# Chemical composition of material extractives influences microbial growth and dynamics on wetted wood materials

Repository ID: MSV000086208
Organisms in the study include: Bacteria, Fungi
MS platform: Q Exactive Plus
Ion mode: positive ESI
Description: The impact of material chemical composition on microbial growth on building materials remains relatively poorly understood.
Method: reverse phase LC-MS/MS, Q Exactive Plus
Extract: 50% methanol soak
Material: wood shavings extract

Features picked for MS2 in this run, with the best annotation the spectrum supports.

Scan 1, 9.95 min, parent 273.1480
81.070 8 C6H9+
93.070 8 C7H9+
95.085 11 C7H11+
105.070 8 C8H9+
107.086 9 C8H11+
109.101 7 C8H13+
119.085 8 C9H11+
131.085 6 C10H11+
133.065 20 C9H9O+
133.101 11 C10H13+
135.117 7 C10H15+
145.101 16 C11H13+
147.080 8 C10H11O+
171.080 20 C12H11O+
227.143 100 C16H19O+ loss of CH2O2
227.176 10
228.147 8
273.148 13 C17H21O3+ precursor
Assignment: Ion formula C17H21O3+; adduct and structure open.

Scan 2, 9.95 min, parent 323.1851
95.085 25 C7H11+
107.085 42 C8H11+
121.101 21 C9H13+
133.101 21 C10H13+
145.101 20 C11H13+
157.101 22 C12H13+
159.116 27 C12H15+
167.106 35 C10H15O2+
199.148 19 C15H19+
213.164 21 C16H21+
215.179 43 C16H23+
231.174 35 C16H23O+ loss of C2H4O4
241.159 27 C17H21O+ loss of CH6O4
243.137 29 C16H19O2+ loss of C2H8O3
259.169 100 C17H23O2+ loss of CH2O2 + H2O
261.148 59 C16H21O3+ loss of C2H6O2
305.175 46 C18H25O4+ loss of H2O
323.184 20 C18H27O5+ precursor
Assignment: Ion formula C18H27O5+; adduct and structure open.

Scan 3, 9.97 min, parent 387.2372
55.055 24 C4H7+
67.054 21 C5H7+
69.070 19 C5H9+
79.054 31 C6H7+
81.070 21 C6H9+
83.085 37 C6H11+
93.070 15 C7H9+
95.085 15 C7H11+
97.101 84 C7H13+
107.085 39 C8H11+
125.060 15 C7H9O2+
125.096 100 C8H13O+
135.080 15 C9H11O+
153.091 15 C9H13O2+
171.101 39 C9H15O3+
227.126 19
287.201 18 C19H27O2+
333.205 14 C20H29O4+ loss of 3 H2O
Assignment: Ion formula C20H35O7+; adduct and structure open.

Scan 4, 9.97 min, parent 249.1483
93.070 7 C7H9+
105.070 8 C8H9+
107.086 9 C8H11+
118.078 21 C9H10+•
119.086 11 C9H11+
121.101 8 C9H13+
145.101 18 C11H13+
147.081 9 C10H11O+
147.117 8 C11H15+
161.096 100 C11H13O+ loss of C4H8O2
161.133 7 C12H17+ loss of C3H4O3
163.111 13 C11H15O+ loss of C4H6O2
189.127 18 C13H17O+ loss of C2H4O2
191.107 33 C12H15O2+ loss of C3H6O
203.143 15 C14H19O+ loss of CH2O2
207.138 7 C13H19O2+ loss of C2H2O
231.138 11 C15H19O2+ loss of H2O
249.145 14
Assignment: Ion formula C15H21O3+; adduct and structure open.

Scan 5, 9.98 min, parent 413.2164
67.054 12 C5H7+
79.054 15 C6H7+
81.070 46 C6H9+
95.085 46 C7H11+
97.101 18 C7H13+
105.070 12 C8H9+
107.086 16 C8H11+
109.101 11 C8H13+
123.080 51 C8H11O+
125.096 48 C8H13O+
145.101 11 C11H13+
151.075 13 C9H11O2+
167.107 11 C10H15O2+
171.100 13
223.839 33
227.128 100 C12H19O4+
253.193 14
336.342 11
Assignment: Ion formula C21H33O8+; adduct and structure open. Another ion of the same compound would help confirm this.

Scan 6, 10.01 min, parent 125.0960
54.943 5
55.054 38 C4H7+ loss of C4H6O
66.026 4
67.054 20 C5H7+ loss of C3H6O
69.070 6 C5H9+ loss of C3H4O
79.054 30 C6H7+ loss of C2H6O
81.070 24 C6H9+ loss of C2H4O
83.049 23 C5H7O+ loss of C3H6
83.086 7 C6H11+ loss of C2H2O
85.029 5
91.054 6 C7H7+ loss of CH6O
97.101 21 C7H13+ loss of CO
107.085 41 C8H11+ loss of H2O
111.020 8
125.096 100 C8H13O+ precursor
Assignment: Ion formula C8H13O+; adduct and structure open. Possibly formed in the source. Co-elutes with 3, which gives this ion as a fragment: possibly formed in the source.

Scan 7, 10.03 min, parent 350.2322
95.085 2
107.085 2
145.101 2
157.101 2
195.116 3
211.148 5
251.179 17 C19H23+ loss of CH9NO4
252.182 2
257.189 2
269.190 26 C19H25O+ loss of CH7NO3
270.193 3
285.184 2
287.200 2
297.184 100 C20H25O2+ loss of 2 H2O + NH3
298.188 12
315.195 28 C20H27O3+ loss of H2O + NH3
316.199 3
333.205 2
Assignment: Ion C20H32NO4+, likely [M+NH4]+ of C20H28O4; structure open.
Candidates for C20H28O4 [M+NH4]+, with the chance of each: CC(C)(O)c1ccc2c(c1)C(O)CC1C(C)(C(=O)O)CCCC21C, p=5% | C=C1C(O)CCC2(CO)CCC34C(=O)OC(CC3C)C3CC1C2C34, p=3% | 7beta,12alpha-Dihydroxykaurenolide, C=C1CC23CC1C(O)CC2C1(C)CCCC2(C)C(=O)OC(C21)C3O, p=3% | other, p=89%

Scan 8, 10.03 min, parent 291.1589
81.070 22 C6H9+
85.065 19 C5H9O+
93.070 21 C7H9+
95.085 26 C7H11+
107.085 28 C8H11+
121.101 23 C9H13+
123.044 62 C7H7O2+
133.101 11 C10H13+
145.101 12 C11H13+
147.117 12 C11H15+
159.117 21 C12H15+
213.165 17
217.159 12 C15H21O+ loss of C2H2O3
227.143 62 C16H19O+ loss of CH2O2 + H2O
227.179 22
245.154 100 C16H21O2+ loss of CH2O2
273.148 27 C17H21O3+ loss of H2O
291.159 35 C17H23O4+ precursor
Assignment: Ion formula C17H23O4+; adduct and structure open.

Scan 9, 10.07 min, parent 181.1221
67.054 46 C5H7+
79.054 51 C6H7+
81.070 41 C6H9+
83.049 18 C5H7O+ loss of C6H10O
91.054 21 C7H7+ loss of C4H10O2
93.070 83 C7H9+ loss of C4H8O2
95.049 14 C6H7O+ loss of C5H10O
95.085 34 C7H11+ loss of C4H6O2
98.961 18
107.085 62 C8H11+ loss of C3H6O2
119.085 15 C9H11+ loss of C2H6O2
121.101 100 C9H13+ loss of C2H4O2
123.080 14 C8H11O+ loss of C3H6O
135.080 21 C9H11O+ loss of C2H6O
135.117 87 C10H15+ loss of CH2O2
145.101 23 C11H13+ loss of 2 H2O
163.112 38 C11H15O+ loss of H2O
181.122 69 C11H17O2+ precursor
Assignment: Ion C11H17O2+, likely [M+H]+ of C11H16O2; structure open.

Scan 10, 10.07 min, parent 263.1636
81.070 10 C6H9+
93.070 8 C7H9+
95.085 8 C7H11+
105.070 6 C8H9+
107.085 7 C8H11+
119.085 5 C9H11+
121.101 6 C9H13+
133.101 3
135.117 6 C10H15+
143.085 6 C11H11+
145.101 7 C11H13+
147.117 5 C11H15+
157.101 7 C12H13+
199.148 55 C15H19+ loss of CH2O2 + H2O
200.152 6
217.158 100 C15H21O+ loss of CH2O2
218.162 9
263.163 60 C16H23O3+ precursor
Assignment: Ion formula C16H23O3+; adduct and structure open.

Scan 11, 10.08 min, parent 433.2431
67.054 4 C5H7+
79.054 6 C6H7+
81.070 4 C6H9+
83.085 7 C6H11+
93.070 4
97.101 36 C7H13+
107.085 12 C8H11+
125.096 57 C8H13O+
135.080 8 C9H11O+
143.106 4
153.091 8 C9H13O2+
171.101 58 C9H15O3+
185.117 4
189.112 11 C9H17O4+
227.128 100 C12H19O4+
228.131 6
245.138 43 C12H21O5+
397.222 4
Assignment: Ion formula probably C21H37O9+.

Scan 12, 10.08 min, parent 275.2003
81.070 40 C6H9+
95.086 66 C7H11+
97.065 65 C6H9O+
105.070 42 C8H9+
107.086 45 C8H11+
109.101 36 C8H13+
121.101 33 C9H13+
123.080 35 C8H11O+
133.101 51 C10H13+
141.091 57 C8H13O2+
145.102 36 C11H13+
147.080 40 C10H11O+
147.117 32 C11H15+
159.117 35 C12H15+
229.159 83 C16H21O+ loss of C2H6O
229.194 39 C17H25+ loss of CH2O2
257.189 38 C18H25O+ loss of H2O
275.201 100 C18H27O2+ precursor
Assignment: Ion formula C18H27O2+; adduct and structure open.

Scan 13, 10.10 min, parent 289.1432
81.070 4 C6H9+
107.086 5 C8H11+
133.101 5 C10H13+
142.905 4
157.162 18
159.095 20
161.060 100 C10H9O2+
162.064 5
163.060 17
165.105 16
167.192 6
173.059 10 C11H9O2+
187.075 9 C12H11O2+
225.165 6
243.138 14 C16H19O2+ loss of CH2O2
243.174 13
271.206 5
289.144 15 C17H21O4+ precursor
Assignment: Ion formula C17H21O4+; adduct and structure open.

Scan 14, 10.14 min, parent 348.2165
75.026 2
81.070 2
95.085 2
109.101 2
145.064 3
159.117 2
203.106 61 C13H15O2+
204.110 5
215.106 2
227.143 4
247.169 4
257.189 2
267.173 3
285.184 9 C19H25O2+ loss of CH5NO2
313.179 7 C20H25O3+ loss of H2O + NH3
329.173 4
331.189 100 C20H27O4+ loss of NH3
332.193 14
Assignment: Ion C20H30NO4+, likely [M+NH4]+ of C20H26O4; structure open. Class: Prenol lipids.
Candidates for C20H26O4 [M+NH4]+, with the chance of each: 15-Hydroxy-7-oxodehydroabietic acid, CC(C)(O)c1ccc2c(c1)C(=O)CC1C(C)(C(=O)O)CCCC21C, p=17% | other, p=83%

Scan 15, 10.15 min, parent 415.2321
55.055 20 C4H7+
67.054 10 C5H7+
69.033 6 C4H5O+
69.070 7 C5H9+
79.054 11 C6H7+
81.070 10 C6H9+
83.085 19 C6H11+
93.070 6 C7H9+
97.101 74 C7H13+
107.085 23 C8H11+
109.101 7 C8H13+
125.096 100 C8H13O+
135.080 14 C9H11O+
153.091 10 C9H13O2+
171.101 42 C9H15O3+
189.112 8 C9H17O4+
227.127 72 C12H19O4+
228.132 5
Assignment: Ion formula C21H35O8+; adduct and structure open.

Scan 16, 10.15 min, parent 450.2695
83.085 4
97.101 17 C7H13+
107.085 6 C8H11+
125.096 29 C8H13O+
135.080 4 C9H11O+
143.106 3
153.091 5 C9H13O2+
171.101 46 C9H15O3+
185.117 3
189.112 8 C9H17O4+
213.112 2
227.127 100 C12H19O4+
228.131 6
241.143 2
245.138 52 C12H21O5+
246.141 3
397.221 8 C21H33O7+ loss of 2 H2O + NH3
415.232 10 C21H35O8+ loss of H2O + NH3
Assignment: Ion formula probably C21H40NO9+.

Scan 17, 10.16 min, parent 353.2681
67.054 15 C5H7+
81.070 20 C6H9+
93.070 15 C7H9+
95.085 27 C7H11+
107.085 22 C8H11+
109.101 19 C8H13+
121.101 16 C9H13+
131.085 14 C10H11+
133.101 14 C10H13+
135.117 15 C10H15+
145.101 14 C11H13+
171.117 26 C13H15+
185.096 100 C13H13O+
253.194 19 C19H25+
271.169 17
271.205 19 C19H27O+ loss of C2H10O3
299.200 15
313.179 54
Assignment: Ion formula C21H37O4+; adduct and structure open.

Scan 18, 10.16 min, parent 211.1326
67.054 44 C5H7+
81.033 84 C5H5O+
81.070 60 C6H9+
83.085 46 C6H11+
91.054 52 C7H7+
93.070 43 C7H9+
95.049 60 C6H7O+
95.085 54 C7H11+
105.034 34 C7H5O+
105.070 50 C8H9+
107.085 45 C8H11+
119.085 45 C9H11+ loss of C3H8O3
133.101 100 C10H13+ loss of C2H6O3
149.060 73 C9H9O2+ loss of C3H10O
151.111 85 C10H15O+ loss of C2H4O2
155.086 36
175.112 34 C12H15O+ loss of 2 H2O
193.122 75 C12H17O2+ loss of H2O
Assignment: Ion C12H19O3+, likely [M+H]+ of C12H18O3; structure open.
Candidates for C12H18O3 [M+H]+, with the chance of each: Jasmonic acid, CCC=CCC1C(=O)CCC1CC(=O)O, p=39% | other, p=61%

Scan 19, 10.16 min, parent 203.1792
69.070 9 C5H9+
81.070 36 C6H9+
87.044 37
93.070 11 C7H9+
95.085 32 C7H11+
105.070 33 C8H9+ loss of C7H14
107.085 18 C8H11+ loss of C7H12
109.101 27 C8H13+ loss of C7H10
115.039 17
119.085 47 C9H11+ loss of C6H12
121.101 20 C9H13+ loss of C6H10
123.116 11 C9H15+ loss of C6H8
125.096 8
133.101 41 C10H13+ loss of C5H10
147.117 85 C11H15+ loss of C4H8
161.132 19 C12H17+ loss of C3H6
163.075 13
203.179 100 C15H23+ precursor
Assignment: Ion formula C15H23+; adduct and structure open.

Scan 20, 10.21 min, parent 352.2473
95.085 10 C7H11+
105.070 10 C8H9+
109.101 14 C8H13+
123.117 19 C9H15+
145.101 11 C11H13+
147.117 13 C11H15+
157.101 13 C12H13+
171.117 12 C13H15+
191.107 10 C12H15O2+
197.132 11
209.117 100 C12H17O3+
211.148 17
253.195 35 C19H25+ loss of CH9NO4
263.180 10 C20H23+ loss of H11NO4
271.205 42 C19H27O+ loss of CH7NO3
281.189 11 C20H25O+ loss of H9NO3
299.200 30 C20H27O2+ loss of 2 H2O + NH3
317.210 38 C20H29O3+ loss of H2O + NH3
Assignment: Ion C20H34NO4+, likely [M+NH4]+ of C20H30O4; structure open.
